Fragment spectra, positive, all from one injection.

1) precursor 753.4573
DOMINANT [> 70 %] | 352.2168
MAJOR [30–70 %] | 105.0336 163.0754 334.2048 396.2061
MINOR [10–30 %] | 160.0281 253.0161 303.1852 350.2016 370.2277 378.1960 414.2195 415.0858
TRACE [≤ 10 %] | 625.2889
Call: Unassigned. RT 5.3 min.

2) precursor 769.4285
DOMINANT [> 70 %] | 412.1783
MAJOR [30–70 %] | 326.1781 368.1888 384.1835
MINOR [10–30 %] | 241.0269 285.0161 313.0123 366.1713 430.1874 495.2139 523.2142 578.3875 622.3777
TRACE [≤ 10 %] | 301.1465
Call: Unknown. RT 5.3 min.

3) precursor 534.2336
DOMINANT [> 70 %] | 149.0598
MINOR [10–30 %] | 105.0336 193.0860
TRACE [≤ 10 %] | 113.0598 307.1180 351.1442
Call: Likely formula C27H32O10 ([M+NH4]+, ion C27H36NO10+). RT 5.2 min.
Candidates for C27H32O10 [M+NH4]+, with the chance of each: O=C(CCCC(=O)OCCOCCOC(=O)c1ccccc1)OCCOCCOC(=O)c1ccccc1 (in silico) 0.20 | something else 0.80
Annotated peaks: m/z 193.0860 C11H13O3+ | m/z 149.0598 C9H9O2+ | m/z 113.0598 C6H9O2+ | m/z 105.0336 C7H5O+

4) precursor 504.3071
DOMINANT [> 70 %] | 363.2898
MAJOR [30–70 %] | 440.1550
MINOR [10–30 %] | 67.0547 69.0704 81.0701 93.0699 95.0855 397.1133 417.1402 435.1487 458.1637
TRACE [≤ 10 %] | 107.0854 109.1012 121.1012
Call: [M+H]+ of LPE 20:3, C25H46NO7P (rule-based lipid annotation). Double-bond position and branching are not determined. RT 5.2 min.
Annotated peaks: m/z 363.2898 C23H39O3+ | m/z 121.1012 C9H13+ | m/z 109.1012 C8H13+ | m/z 107.0854 C8H11+ | m/z 95.0855 C7H11+ | m/z 93.0699 C7H9+ | m/z 81.0701 C6H9+ | m/z 69.0704 C5H9+ | m/z 67.0547 C5H7+

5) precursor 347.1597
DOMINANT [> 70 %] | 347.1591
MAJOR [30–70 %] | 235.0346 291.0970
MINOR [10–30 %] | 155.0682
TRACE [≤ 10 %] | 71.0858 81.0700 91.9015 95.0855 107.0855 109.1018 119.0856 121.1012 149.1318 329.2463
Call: Likely formula C14H29O6P ([M+Na]+, ion C14H29NaO6P+). RT 5.2 min.
Candidates for C14H29O6P [M+Na]+, with the chance of each: CCCCOC(=O)COP(=O)(OCCCC)OCCCC (in silico) 0.17 | something else 0.83
Annotated peaks: m/z 347.1591 C14H29NaO6P+ precursor | m/z 291.0970 C10H21NaO6P+ (C4H8 lost) | m/z 235.0346 C6H13NaO6P+ | m/z 155.0682 C6H12NaO3+ | m/z 149.1318 C11H17+ | m/z 121.1012 C9H13+ | m/z 119.0856 C9H11+ | m/z 109.1018 C8H13+ | m/z 107.0855 C8H11+ | m/z 95.0855 C7H11+ | m/z 81.0700 C6H9+ | m/z 71.0858 C5H11+

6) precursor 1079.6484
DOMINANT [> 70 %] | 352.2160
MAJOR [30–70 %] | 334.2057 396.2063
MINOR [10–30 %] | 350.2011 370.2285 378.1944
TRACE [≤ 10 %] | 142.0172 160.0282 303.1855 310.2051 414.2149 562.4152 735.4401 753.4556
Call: Unknown. RT 5.3 min.

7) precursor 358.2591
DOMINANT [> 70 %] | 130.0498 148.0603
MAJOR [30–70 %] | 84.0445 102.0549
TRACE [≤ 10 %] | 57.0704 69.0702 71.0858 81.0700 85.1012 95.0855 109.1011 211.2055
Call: C19H35NO5, [M+H]+, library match (level 2). SMILES C(=O)(O)C(CCC(=O)O)NC(=O)CCCCCCCCCCCCC The spectrum does not place double bonds or branches. RT 5.2 min.
Annotated peaks: m/z 211.2055 C14H27O+ | m/z 148.0603 C5H10NO4+ | m/z 130.0498 C5H8NO3+ | m/z 109.1011 C8H13+ | m/z 102.0549 C4H8NO2+ | m/z 95.0855 C7H11+ | m/z 85.1012 C6H13+ | m/z 84.0445 C4H6NO+ | m/z 81.0700 C6H9+

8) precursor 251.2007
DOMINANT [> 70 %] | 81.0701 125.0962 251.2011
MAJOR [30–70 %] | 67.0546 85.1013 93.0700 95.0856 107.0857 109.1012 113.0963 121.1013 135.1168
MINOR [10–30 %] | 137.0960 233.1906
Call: Ion formula C16H27O2+; adduct and structure open. RT 5.1 min.
Annotated peaks: m/z 251.2011 C16H27O2+ precursor | m/z 233.1906 C16H25O+ (H2O lost) | m/z 137.0960 C9H13O+ | m/z 135.1168 C10H15+ | m/z 125.0962 C8H13O+ | m/z 121.1013 C9H13+ | m/z 113.0963 C7H13O+ | m/z 109.1012 C8H13+ | m/z 107.0857 C8H11+ | m/z 95.0856 C7H11+ | m/z 93.0700 C7H9+ | m/z 85.1013 C6H13+ | m/z 81.0701 C6H9+ | m/z 67.0546 C5H7+

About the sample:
Species: Homo sapiens
Instrument: Q Exactive
Material: saliva swab
Time: day 34
Extract: methanol-water (4:1)
Method: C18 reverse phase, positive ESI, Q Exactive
Treatment: bacteriophage therapy with antibiotics
Clinical group: Staphylococcus aureus device infection
Data set: Bacteriophage
